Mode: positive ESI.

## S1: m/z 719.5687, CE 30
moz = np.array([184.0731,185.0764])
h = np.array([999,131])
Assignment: C39H80N2O7P+; most likely C39H79N2O7P as [M+H]+. No structure assigned. Elutes at 556 s.
Assigned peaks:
184.0731: C5H15NO4P+

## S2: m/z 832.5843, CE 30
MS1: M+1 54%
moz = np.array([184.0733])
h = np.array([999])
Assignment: C48H83NO8P+; most likely C48H82NO8P as [M+H]+. No structure assigned. Likely class: Glycerophospholipids. Elutes at 558 s.
Assigned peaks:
184.0733: C5H15NO4P+

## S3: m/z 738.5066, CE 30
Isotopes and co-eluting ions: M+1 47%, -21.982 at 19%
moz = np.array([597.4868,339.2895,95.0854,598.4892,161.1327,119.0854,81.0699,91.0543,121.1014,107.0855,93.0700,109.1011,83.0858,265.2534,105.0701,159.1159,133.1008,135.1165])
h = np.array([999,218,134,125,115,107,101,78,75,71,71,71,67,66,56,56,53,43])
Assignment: Level 3: PE 36:5 | C41H72NO8P | [M+H]+. Elutes at 558 s.
Assigned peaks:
81.0699: C6H9+
83.0858: C6H11+
91.0543: C7H7+
93.0700: C7H9+
95.0854: C7H11+
105.0701: C8H9+
107.0855: C8H11+
109.1011: C8H13+
119.0854: C9H11+
121.1014: C9H13+
133.1008: C10H13+
135.1165: C10H15+
159.1159: C12H15+
161.1327: C12H17+
339.2895: C21H39O3+
597.4868: C39H65O4+ (loss of C2H8NO4P)

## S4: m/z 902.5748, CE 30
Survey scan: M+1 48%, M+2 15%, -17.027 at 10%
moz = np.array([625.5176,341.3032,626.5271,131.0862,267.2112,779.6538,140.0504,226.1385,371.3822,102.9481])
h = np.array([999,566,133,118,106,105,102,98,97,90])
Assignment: Lipid: PI 38:5 (C47H81O13P, [M+NH4]+). Sum composition; the individual chains are not resolved. Elutes at 560 s.
Assigned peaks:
131.0862: C10H11+
625.5176: C41H69O4+

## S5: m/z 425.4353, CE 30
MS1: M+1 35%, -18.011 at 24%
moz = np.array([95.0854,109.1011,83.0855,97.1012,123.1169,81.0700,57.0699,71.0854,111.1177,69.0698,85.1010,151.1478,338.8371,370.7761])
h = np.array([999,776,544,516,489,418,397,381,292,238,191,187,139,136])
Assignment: C28H57O2+; most likely C28H56O2 as [M+H]+. No structure assigned. Elutes at 560 s.
Ranked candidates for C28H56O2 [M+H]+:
octacos-11-ene-1,28-diol, OCCCCCCCCCCC=CCCCCCCCCCCCCCCCCO (0.05)
16-hydroxy-26-methylheptacosan-2-one, CC(=O)CCCCCCCCCCCCCC(O)CCCCCCCCCC(C)C (0.04)
octacos-10-ene-1,12-diol, CCCCCCCCCCCCCCCCC(O)C=CCCCCCCCCCO (0.04)
5-hydroxyoctacosan-9-one, CCCCCCCCCCCCCCCCCCCC(=O)CCCC(O)CCCC (0.03)
not listed (0.84)
Assigned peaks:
57.0699: C4H9+
69.0698: C5H9+
71.0854: C5H11+
81.0700: C6H9+
83.0855: C6H11+
85.1010: C6H13+
95.0854: C7H11+
97.1012: C7H13+
109.1011: C8H13+
123.1169: C9H15+
151.1478: C11H19+

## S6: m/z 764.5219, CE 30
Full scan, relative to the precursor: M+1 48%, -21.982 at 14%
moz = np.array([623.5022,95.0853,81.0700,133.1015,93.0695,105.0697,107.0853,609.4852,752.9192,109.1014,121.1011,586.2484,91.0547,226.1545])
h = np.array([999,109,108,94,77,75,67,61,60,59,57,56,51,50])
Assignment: phosphatidylethanolamine; PE 38:6; C43H74NO8P; [M+H]+. Sum composition; the individual chains are not resolved. Elutes at 560 s.
Assigned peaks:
81.0700: C6H9+
91.0547: C7H7+
93.0695: C7H9+
95.0853: C7H11+
105.0697: C8H9+
107.0853: C8H11+
109.1014: C8H13+
121.1011: C9H13+
133.1015: C10H13+
623.5022: C41H67O4+ (loss of C2H8NO4P)

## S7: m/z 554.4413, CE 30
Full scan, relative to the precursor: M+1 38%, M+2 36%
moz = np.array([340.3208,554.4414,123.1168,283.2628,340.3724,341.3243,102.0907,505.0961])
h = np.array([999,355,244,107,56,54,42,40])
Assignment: Ion formula C32H60NO6+; adduct and structure open. Elutes at 560 s.
Assigned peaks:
102.0907: C5H12NO+
123.1168: C9H15+
283.2628: C18H35O2+
340.3208: C21H42NO2+
554.4414: precursor

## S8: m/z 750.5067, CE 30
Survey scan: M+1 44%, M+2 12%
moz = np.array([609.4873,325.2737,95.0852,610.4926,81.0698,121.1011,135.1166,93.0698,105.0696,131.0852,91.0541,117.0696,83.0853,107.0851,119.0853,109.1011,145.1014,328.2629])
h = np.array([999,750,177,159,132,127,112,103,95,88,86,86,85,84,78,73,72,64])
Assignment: [M+H]+ of PE 37:6, C42H72NO8P (rule-based lipid annotation). Elutes at 566 s.
Assigned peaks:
81.0698: C6H9+
83.0853: C6H11+
91.0541: C7H7+
93.0698: C7H9+
95.0852: C7H11+
105.0696: C8H9+
107.0851: C8H11+
109.1011: C8H13+
117.0696: C9H9+
119.0853: C9H11+
121.1011: C9H13+
131.0852: C10H11+
135.1166: C10H15+
145.1014: C11H13+
325.2737: C20H37O3+
328.2629: C22H34NO+
609.4873: C40H65O4+ (loss of C2H8NO4P)

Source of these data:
Acquired on: Thermo Orbitrap ID-X Tribrid
Run type: pooled QC
Method: positive mode lipidomics, C18
This injection: material: Worms; chromatography: Reversed phase; Thermo Accucore Vanquish C18+ UHPLC (100 x 2.1mm, 1.5um)
Dataset: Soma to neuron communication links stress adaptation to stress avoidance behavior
